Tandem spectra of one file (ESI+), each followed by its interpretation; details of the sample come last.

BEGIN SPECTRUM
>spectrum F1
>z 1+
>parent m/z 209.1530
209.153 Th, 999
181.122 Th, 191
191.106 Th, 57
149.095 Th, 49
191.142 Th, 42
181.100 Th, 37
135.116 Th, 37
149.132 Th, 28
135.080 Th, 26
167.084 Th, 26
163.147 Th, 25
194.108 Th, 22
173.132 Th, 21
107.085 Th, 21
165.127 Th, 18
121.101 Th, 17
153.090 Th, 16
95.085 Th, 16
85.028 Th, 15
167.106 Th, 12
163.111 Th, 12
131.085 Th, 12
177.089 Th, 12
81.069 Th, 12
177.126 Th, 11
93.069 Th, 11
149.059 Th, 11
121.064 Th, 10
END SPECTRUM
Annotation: The ion is C13H21O2+. RT = 9.0 min.
Peak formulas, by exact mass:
- 81.069 = C6H9+ loss of C7H12O2
- 85.028 = C4H5O2+ loss of C9H16
- 93.069 = C7H9+ loss of C6H12O2
- 95.085 = C7H11+ loss of C6H10O2
- 107.085 = C8H11+ loss of C5H10O2
- 121.064 = C8H9O+ loss of C5H12O
- 121.101 = C9H13+ loss of C4H8O2
- 131.085 = C10H11+ loss of C3H10O2
- 135.080 = C9H11O+ loss of C4H10O
- 135.116 = C10H15+ loss of C3H6O2
- 149.095 = C10H13O+ loss of C3H8O
- 149.132 = C11H17+ loss of C2H4O2
- 153.090 = C9H13O2+ loss of C4H8
- 163.111 = C11H15O+ loss of C2H6O
- 163.147 = C12H19+ loss of CH2O2
- 165.127 = C11H17O+ loss of C2H4O
- 167.106 = C10H15O2+ loss of C3H6
- 173.132 = C13H17+ loss of 2 H2O
- 177.126 = C12H17O+ loss of CH4O
- 181.122 = C11H17O2+ loss of C2H4
- 191.142 = C13H19O+ loss of H2O
- 209.153 = precursor

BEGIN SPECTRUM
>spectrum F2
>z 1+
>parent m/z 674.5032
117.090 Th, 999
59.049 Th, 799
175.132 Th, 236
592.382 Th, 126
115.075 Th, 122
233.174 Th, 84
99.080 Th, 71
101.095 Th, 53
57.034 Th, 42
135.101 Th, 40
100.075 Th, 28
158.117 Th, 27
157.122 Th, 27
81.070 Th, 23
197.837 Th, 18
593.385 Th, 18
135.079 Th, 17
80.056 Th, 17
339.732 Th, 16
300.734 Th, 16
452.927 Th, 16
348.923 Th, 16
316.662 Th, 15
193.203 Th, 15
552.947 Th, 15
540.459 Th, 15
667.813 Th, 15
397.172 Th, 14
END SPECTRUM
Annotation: Best structure, with high confidence: PPG (11), CC(O)COC(C)COC(C)COC(C)COC(C)COC(C)COC(C)COC(C)COC(C)COC(C)COC(C)CO (C33H68O12, [M+NH4]+). Class: Organooxygen compounds. RT = 8.5 min.
Peak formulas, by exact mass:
- 57.034 = C3H5O+
- 59.049 = C3H7O+
- 99.080 = C6H11O+
- 101.095 = C6H13O+
- 115.075 = C6H11O2+
- 117.090 = C6H13O2+
- 175.132 = C9H19O3+
- 233.174 = C12H25O4+
Ranked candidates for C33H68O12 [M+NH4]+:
- PPG (11), CC(O)COC(C)COC(C)COC(C)COC(C)COC(C)COC(C)COC(C)COC(C)COC(C)COC(C)CO: 0.91
- something else: 0.09

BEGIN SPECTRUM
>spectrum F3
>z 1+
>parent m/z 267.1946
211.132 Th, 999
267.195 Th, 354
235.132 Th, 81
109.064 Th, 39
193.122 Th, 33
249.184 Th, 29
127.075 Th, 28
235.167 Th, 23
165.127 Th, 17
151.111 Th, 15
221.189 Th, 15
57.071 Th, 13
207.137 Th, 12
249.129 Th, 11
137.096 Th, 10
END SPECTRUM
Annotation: The ion is C16H27O3+. RT = 9.0 min.
Peak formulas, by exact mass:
- 211.132 = C12H19O3+ loss of C4H8
- 267.195 = precursor

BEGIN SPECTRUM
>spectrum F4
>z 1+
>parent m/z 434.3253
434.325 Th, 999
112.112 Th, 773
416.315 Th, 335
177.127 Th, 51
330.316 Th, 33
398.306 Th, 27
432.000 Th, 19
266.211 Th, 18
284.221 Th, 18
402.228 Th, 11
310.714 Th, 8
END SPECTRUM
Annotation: The ion is C26H44NO4+. Class: Steroids and steroid derivatives. RT = 8.6 min.
Peak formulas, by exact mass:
- 112.112 = C7H14N+
- 177.127 = C12H17O+
- 416.315 = C26H42NO3+ loss of H2O
- 434.325 = precursor

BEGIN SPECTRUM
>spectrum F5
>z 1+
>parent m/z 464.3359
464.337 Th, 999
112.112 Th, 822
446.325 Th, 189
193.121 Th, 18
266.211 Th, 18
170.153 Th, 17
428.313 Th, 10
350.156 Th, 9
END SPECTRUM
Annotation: Ion C27H46NO5+, likely [M+H]+ of C27H45NO5; structure open. Class: Steroids and steroid derivatives. RT = 8.5 min.
Peak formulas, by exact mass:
- 112.112 = C7H14N+
- 446.325 = C27H44NO4+ loss of H2O
- 464.337 = precursor
Ranked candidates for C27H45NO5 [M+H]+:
- CC1CCC2N(C1)CC1C(C(O)CC3(O)C1CC1C3CC(O)C3CC(O)CCC31C)C2(C)O: 0.36
- something else: 0.64

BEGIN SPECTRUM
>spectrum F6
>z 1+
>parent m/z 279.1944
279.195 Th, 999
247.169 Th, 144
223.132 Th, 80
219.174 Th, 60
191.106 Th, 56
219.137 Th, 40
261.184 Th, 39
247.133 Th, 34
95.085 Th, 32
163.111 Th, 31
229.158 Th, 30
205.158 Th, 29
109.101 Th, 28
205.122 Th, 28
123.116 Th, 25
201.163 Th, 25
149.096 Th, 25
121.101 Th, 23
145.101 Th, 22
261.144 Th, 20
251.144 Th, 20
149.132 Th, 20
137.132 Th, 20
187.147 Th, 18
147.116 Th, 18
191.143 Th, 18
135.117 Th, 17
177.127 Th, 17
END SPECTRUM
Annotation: Level 3: related to the [M+H]+ ion of Methyl jasmonate, CCC=CCC1C(=O)CCC1CC(=O)OC, with +C4H6 (+54.0470 Da). That gives C17H26O3 ([M+H]+). Treat the relationship as a lead only. RT = 9.1 min.
Peak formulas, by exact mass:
- 95.085 = C7H11+ loss of C10H16O3
- 109.101 = C8H13+ loss of C9H14O3
- 121.101 = C9H13+ loss of C8H14O3
- 123.116 = C9H15+ loss of C8H12O3
- 135.117 = C10H15+ loss of C7H12O3
- 137.132 = C10H17+ loss of C7H10O3
- 145.101 = C11H13+ loss of C6H14O3
- 147.116 = C11H15+ loss of C6H12O3
- 149.096 = C10H13O+ loss of C7H14O2
- 149.132 = C11H17+ loss of C6H10O3
- 163.111 = C11H15O+ loss of C6H12O2
- 177.127 = C12H17O+ loss of C5H10O2
- 187.147 = C14H19+ loss of C3H8O3
- 191.106 = C12H15O2+ loss of C5H12O
- 201.163 = C15H21+ loss of C2H6O3
- 205.122 = C13H17O2+ loss of C4H10O
- 205.158 = C14H21O+ loss of C3H6O2
- 219.137 = C14H19O2+ loss of C3H8O
- 219.174 = C15H23O+ loss of C2H4O2
- 223.132 = C13H19O3+ loss of C4H8
- 229.158 = C16H21O+ loss of CH6O2
- 247.169 = C16H23O2+ loss of CH4O
- 261.184 = C17H25O2+ loss of H2O
- 279.195 = precursor

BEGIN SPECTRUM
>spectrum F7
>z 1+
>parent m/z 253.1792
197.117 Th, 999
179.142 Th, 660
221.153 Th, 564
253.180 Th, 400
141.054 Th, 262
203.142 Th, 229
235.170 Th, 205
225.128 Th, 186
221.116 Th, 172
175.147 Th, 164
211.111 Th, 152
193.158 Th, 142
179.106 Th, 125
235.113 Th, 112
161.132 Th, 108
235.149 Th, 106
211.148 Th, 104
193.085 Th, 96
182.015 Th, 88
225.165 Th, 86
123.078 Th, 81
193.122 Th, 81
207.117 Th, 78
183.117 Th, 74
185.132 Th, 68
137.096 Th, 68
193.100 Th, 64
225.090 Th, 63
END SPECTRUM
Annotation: Ion C15H25O3+, likely [M+H]+ of C15H24O3; structure open. RT = 9.0 min.
Peak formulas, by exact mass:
- 137.096 = C9H13O+ loss of C6H12O2
- 141.054 = C7H9O3+ loss of C8H16
- 161.132 = C12H17+ loss of C3H8O3
- 175.147 = C13H19+ loss of C2H6O3
- 179.106 = C11H15O2+ loss of C4H10O
- 179.142 = C12H19O+ loss of C3H6O2
- 183.117 = C14H15+ loss of CH10O3
- 185.132 = C14H17+ loss of CH8O3
- 193.122 = C12H17O2+ loss of C3H8O
- 193.158 = C13H21O+ loss of C2H4O2
- 197.117 = C11H17O3+ loss of C4H8
- 203.142 = C14H19O+ loss of CH6O2
- 221.153 = C14H21O2+ loss of CH4O
- 253.180 = precursor

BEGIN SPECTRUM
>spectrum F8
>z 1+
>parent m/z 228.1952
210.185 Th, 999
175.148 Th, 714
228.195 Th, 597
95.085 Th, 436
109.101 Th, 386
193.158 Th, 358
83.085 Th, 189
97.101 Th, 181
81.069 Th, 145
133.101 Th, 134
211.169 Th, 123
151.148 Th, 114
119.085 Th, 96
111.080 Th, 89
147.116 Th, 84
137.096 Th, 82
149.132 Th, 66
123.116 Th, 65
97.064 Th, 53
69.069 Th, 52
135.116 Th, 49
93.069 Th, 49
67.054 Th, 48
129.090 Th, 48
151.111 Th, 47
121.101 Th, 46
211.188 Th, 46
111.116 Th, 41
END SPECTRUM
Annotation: The ion is C13H26NO2+. Class: Fatty Acyls. RT = 8.3 min.
Peak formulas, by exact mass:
- 67.054 = C5H7+ loss of C8H19NO2
- 69.069 = C5H9+ loss of C8H17NO2
- 81.069 = C6H9+ loss of C7H17NO2
- 83.085 = C6H11+ loss of C7H15NO2
- 93.069 = C7H9+ loss of C6H17NO2
- 95.085 = C7H11+ loss of C6H15NO2
- 97.064 = C6H9O+ loss of C7H17NO
- 97.101 = C7H13+ loss of C6H13NO2
- 109.101 = C8H13+ loss of C5H13NO2
- 111.080 = C7H11O+ loss of C6H15NO
- 111.116 = C8H15+ loss of C5H11NO2
- 119.085 = C9H11+ loss of C4H15NO2
- 121.101 = C9H13+ loss of C4H13NO2
- 123.116 = C9H15+ loss of C4H11NO2
- 129.090 = C7H13O2+ loss of C6H13N
- 133.101 = C10H13+ loss of C3H13NO2
- 135.116 = C10H15+ loss of C3H11NO2
- 147.116 = C11H15+ loss of C2H11NO2
- 149.132 = C11H17+ loss of C2H9NO2
- 151.111 = C10H15O+ loss of C3H11NO
- 151.148 = C11H19+ loss of C2H7NO2
- 175.148 = C13H19+ loss of 2 H2O + NH3
- 193.158 = C13H21O+ loss of H2O + NH3
- 210.185 = C13H24NO+ loss of H2O
- 211.169 = C13H23O2+ loss of NH3
- 228.195 = precursor

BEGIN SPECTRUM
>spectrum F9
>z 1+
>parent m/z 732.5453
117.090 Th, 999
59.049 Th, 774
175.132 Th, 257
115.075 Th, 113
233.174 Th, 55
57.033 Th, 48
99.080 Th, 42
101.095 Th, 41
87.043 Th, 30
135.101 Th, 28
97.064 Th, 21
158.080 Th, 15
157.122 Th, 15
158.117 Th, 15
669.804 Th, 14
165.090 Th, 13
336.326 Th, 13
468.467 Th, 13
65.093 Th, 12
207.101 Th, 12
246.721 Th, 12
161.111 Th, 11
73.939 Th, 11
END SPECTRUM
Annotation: Best structure, with high confidence: PPG (12), CC(O)COC(C)COC(C)COC(C)COC(C)COC(C)COC(C)COC(C)COC(C)COC(C)COC(C)COC(C)CO (C36H74O13, [M+NH4]+). Class: Organooxygen compounds. RT = 8.9 min.
Peak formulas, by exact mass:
- 57.033 = C3H5O+
- 59.049 = C3H7O+
- 99.080 = C6H11O+
- 101.095 = C6H13O+
- 115.075 = C6H11O2+
- 117.090 = C6H13O2+
- 175.132 = C9H19O3+
- 233.174 = C12H25O4+
Ranked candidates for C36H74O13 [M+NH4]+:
- PPG (12), CC(O)COC(C)COC(C)COC(C)COC(C)COC(C)COC(C)COC(C)COC(C)COC(C)COC(C)COC(C)CO: 0.94
- something else: 0.06

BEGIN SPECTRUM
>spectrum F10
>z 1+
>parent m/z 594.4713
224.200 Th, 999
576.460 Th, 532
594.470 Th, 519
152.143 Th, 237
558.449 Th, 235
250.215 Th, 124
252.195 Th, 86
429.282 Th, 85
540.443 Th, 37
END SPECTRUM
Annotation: The ion is C35H64NO6+. RT = 8.5 min.
Peak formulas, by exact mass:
- 152.143 = C10H18N+
- 224.200 = C14H26NO+
- 250.215 = C16H28NO+
- 252.195 = C15H26NO2+
- 558.449 = C35H60NO4+ loss of 2 H2O
- 576.460 = C35H62NO5+ loss of H2O
- 594.470 = precursor

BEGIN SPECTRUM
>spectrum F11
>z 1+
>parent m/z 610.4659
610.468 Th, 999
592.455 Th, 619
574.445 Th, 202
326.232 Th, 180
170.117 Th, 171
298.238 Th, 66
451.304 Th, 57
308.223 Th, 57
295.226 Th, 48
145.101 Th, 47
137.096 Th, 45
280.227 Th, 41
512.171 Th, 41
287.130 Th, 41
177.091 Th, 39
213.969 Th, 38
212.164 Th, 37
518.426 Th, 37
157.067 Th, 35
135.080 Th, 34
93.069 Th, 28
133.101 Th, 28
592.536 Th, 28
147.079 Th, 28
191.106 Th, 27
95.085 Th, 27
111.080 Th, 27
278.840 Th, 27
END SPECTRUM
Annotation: The ion is C35H64NO7+. RT = 8.8 min.
Peak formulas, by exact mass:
- 93.069 = C7H9+
- 95.085 = C7H11+
- 111.080 = C7H11O+
- 133.101 = C10H13+
- 135.080 = C9H11O+
- 137.096 = C9H13O+
- 145.101 = C11H13+
- 147.079 = C10H11O+
- 170.117 = C9H16NO2+
- 177.091 = C11H13O2+
- 191.106 = C12H15O2+
- 212.164 = C12H22NO2+
- 280.227 = C17H30NO2+
- 295.226 = C18H31O3+
- 326.232 = C18H32NO4+
- 451.304 = C26H43O6+ loss of C9H21NO
- 574.445 = C35H60NO5+ loss of 2 H2O
- 592.455 = C35H62NO6+ loss of H2O
- 610.468 = precursor

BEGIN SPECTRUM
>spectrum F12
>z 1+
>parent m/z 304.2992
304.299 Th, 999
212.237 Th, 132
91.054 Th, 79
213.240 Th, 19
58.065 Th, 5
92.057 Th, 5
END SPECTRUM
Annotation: [M]+ of C21H38N: Benzododecinium, CCCCCCCCCCCC[N+](C)(C)Cc1ccccc1, or an isomer much like it. Class: Benzene and substituted derivatives. RT = 8.8 min.
Peak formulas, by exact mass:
- 58.065 = C3H8N+
- 91.054 = C7H7+
- 212.237 = C14H30N+ loss of C7H8
- 304.299 = precursor
Ranked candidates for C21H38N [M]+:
- Benzododecinium, CCCCCCCCCCCC[N+](C)(C)Cc1ccccc1: 0.93
- something else: 0.07

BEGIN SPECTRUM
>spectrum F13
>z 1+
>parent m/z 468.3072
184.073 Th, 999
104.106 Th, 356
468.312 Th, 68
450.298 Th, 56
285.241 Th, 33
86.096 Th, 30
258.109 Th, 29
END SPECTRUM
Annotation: lysophosphatidylcholine; LPC 14:0; C22H46NO7P; [M+H]+. RT = 8.7 min.
Peak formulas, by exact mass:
- 104.106 = C5H14NO+
- 184.073 = C5H15NO4P+
- 468.312 = precursor

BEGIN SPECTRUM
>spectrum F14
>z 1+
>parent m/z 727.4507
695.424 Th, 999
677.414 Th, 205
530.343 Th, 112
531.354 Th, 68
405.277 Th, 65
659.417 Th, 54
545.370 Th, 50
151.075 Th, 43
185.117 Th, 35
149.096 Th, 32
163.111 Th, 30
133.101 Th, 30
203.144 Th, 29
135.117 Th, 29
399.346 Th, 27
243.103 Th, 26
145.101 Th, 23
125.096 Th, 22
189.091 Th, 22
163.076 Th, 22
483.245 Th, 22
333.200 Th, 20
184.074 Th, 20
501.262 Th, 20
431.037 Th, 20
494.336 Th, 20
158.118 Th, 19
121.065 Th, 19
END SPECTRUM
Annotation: Not annotated. RT = 8.6 min

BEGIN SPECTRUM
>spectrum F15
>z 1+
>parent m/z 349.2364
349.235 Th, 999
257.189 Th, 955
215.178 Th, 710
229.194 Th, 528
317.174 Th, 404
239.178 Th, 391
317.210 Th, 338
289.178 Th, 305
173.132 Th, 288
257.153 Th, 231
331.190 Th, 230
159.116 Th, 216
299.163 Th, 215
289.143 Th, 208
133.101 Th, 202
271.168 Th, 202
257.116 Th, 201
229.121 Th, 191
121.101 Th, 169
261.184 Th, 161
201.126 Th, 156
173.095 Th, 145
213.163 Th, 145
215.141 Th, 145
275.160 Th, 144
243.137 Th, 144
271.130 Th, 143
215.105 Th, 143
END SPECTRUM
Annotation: The ion is C21H33O4+. RT = 8.7 min.
Peak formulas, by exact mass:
- 121.101 = C9H13+
- 133.101 = C10H13+
- 159.116 = C12H15+ loss of C9H18O4
- 173.095 = C12H13O+ loss of C9H20O3
- 173.132 = C13H17+ loss of C8H16O4
- 201.126 = C14H17O+ loss of C7H16O3
- 213.163 = C16H21+ loss of C5H12O4
- 215.141 = C15H19O+ loss of C6H14O3
- 215.178 = C16H23+ loss of C5H10O4
- 229.194 = C17H25+ loss of C4H8O4
- 239.178 = C18H23+ loss of C3H10O4
- 257.189 = C18H25O+ loss of C3H8O3
- 261.184 = C17H25O2+ loss of C4H8O2
- 271.168 = C18H23O2+ loss of C3H10O2
- 289.178 = C18H25O3+ loss of C3H8O
- 317.210 = C20H29O3+ loss of CH4O
- 349.235 = precursor

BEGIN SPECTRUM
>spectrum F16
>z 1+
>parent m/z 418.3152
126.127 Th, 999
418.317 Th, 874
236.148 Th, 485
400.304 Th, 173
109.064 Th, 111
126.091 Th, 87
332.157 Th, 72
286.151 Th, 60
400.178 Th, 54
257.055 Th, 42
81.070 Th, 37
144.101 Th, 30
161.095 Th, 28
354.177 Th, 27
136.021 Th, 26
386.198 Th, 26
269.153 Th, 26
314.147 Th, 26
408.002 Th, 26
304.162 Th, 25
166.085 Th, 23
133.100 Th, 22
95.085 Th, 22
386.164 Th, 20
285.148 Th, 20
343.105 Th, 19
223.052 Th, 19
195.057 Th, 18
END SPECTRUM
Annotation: Lipid: LDGTS 12:0 (C22H43NO6, [M+H]+). RT = 8.3 min.
Peak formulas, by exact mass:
- 109.064 = C7H9O+
- 126.091 = C7H12NO+
- 126.127 = C8H16N+
- 236.148 = C10H22NO5+ loss of C12H22O
- 400.304 = C22H42NO5+ loss of H2O
- 418.317 = precursor

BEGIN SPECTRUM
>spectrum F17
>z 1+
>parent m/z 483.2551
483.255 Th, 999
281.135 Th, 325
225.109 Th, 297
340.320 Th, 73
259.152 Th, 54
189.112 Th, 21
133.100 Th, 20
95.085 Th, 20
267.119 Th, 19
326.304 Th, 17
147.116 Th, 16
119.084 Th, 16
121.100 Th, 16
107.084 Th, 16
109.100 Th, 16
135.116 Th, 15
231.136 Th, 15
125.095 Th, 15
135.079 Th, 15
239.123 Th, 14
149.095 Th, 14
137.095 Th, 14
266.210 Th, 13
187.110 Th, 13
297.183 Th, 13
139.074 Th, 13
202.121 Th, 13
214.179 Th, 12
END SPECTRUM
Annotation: Ion C23H40NaO9+, likely [M+Na]+ of C23H40O9; structure open. RT = 9.1 min.
Peak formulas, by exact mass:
- 95.085 = C7H11+
- 107.084 = C8H11+
- 109.100 = C8H13+
- 119.084 = C9H11+
- 121.100 = C9H13+
- 125.095 = C8H13O+
- 133.100 = C10H13+
- 135.079 = C9H11O+
- 135.116 = C10H15+
- 137.095 = C9H13O+
- 147.116 = C11H15+
- 149.095 = C10H13O+
- 189.112 = C9H17O4+
- 225.109 = C10H18NaO4+
- 231.136 = C15H19O2+
- 259.152 = C13H23O5+
- 267.119 = C12H20NaO5+
- 281.135 = C13H22NaO5+
- 483.255 = precursor

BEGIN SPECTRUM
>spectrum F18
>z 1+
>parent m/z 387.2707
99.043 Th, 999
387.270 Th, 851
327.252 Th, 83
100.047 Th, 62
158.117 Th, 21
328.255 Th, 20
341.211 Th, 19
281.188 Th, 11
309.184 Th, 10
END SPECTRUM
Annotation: Ion C19H40NaO6+, likely [M+Na]+ of C19H40O6; structure open. Class: Organooxygen compounds. This ion alone may not settle the call. RT = 9.1 min.
Peak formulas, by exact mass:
- 99.043 = C5H7O2+
- 327.252 = C19H35O4+ loss of H5NaO2
- 387.270 = precursor

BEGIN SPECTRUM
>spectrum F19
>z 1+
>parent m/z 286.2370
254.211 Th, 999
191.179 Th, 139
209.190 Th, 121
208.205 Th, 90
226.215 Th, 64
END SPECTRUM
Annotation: The ion is C16H32NO3+. RT = 9.0 min.
Peak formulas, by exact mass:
- 191.179 = C14H23+ loss of C2H9NO3
- 208.205 = C14H26N+ loss of C2H6O3
- 209.190 = C14H25O+ loss of C2H7NO2
- 226.215 = C14H28NO+ loss of C2H4O2
- 254.211 = C15H28NO2+ loss of CH4O

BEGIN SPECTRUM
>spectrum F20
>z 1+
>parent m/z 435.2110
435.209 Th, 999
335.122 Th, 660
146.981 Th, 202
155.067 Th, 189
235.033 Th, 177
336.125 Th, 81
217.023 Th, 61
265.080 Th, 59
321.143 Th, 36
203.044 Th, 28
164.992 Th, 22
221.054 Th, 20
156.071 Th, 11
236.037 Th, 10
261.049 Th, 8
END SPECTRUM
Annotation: Level 3: related to the [M+Na]+ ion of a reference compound, CCCCOCCOP(=O)(OCCOCCCC)OCCOCCC(C)O, with -H2 (-2.0157 Da). That gives C18H37O8P ([M+Na]+). Probably two fewer hydrogens (one more ring or double bond); the site is not known. The formula is firmer than the structure. RT = 8.3 min.
Peak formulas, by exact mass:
- 146.981 = C2H5NaO4P+
- 155.067 = C6H12NaO3+
- 164.992 = C2H7NaO5P+
- 203.044 = C6H13NaO4P+
- 217.023 = C6H11NaO5P+
- 221.054 = C6H15NaO5P+
- 235.033 = C6H13NaO6P+
- 261.049 = C8H15NaO6P+ loss of C10H22O2
- 321.143 = C12H27NaO6P+ loss of C6H10O2
- 335.122 = C12H25NaO7P+ loss of C6H12O
- 435.209 = precursor

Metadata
Acquired on: Q Exactive
Run type: standard
Dataset: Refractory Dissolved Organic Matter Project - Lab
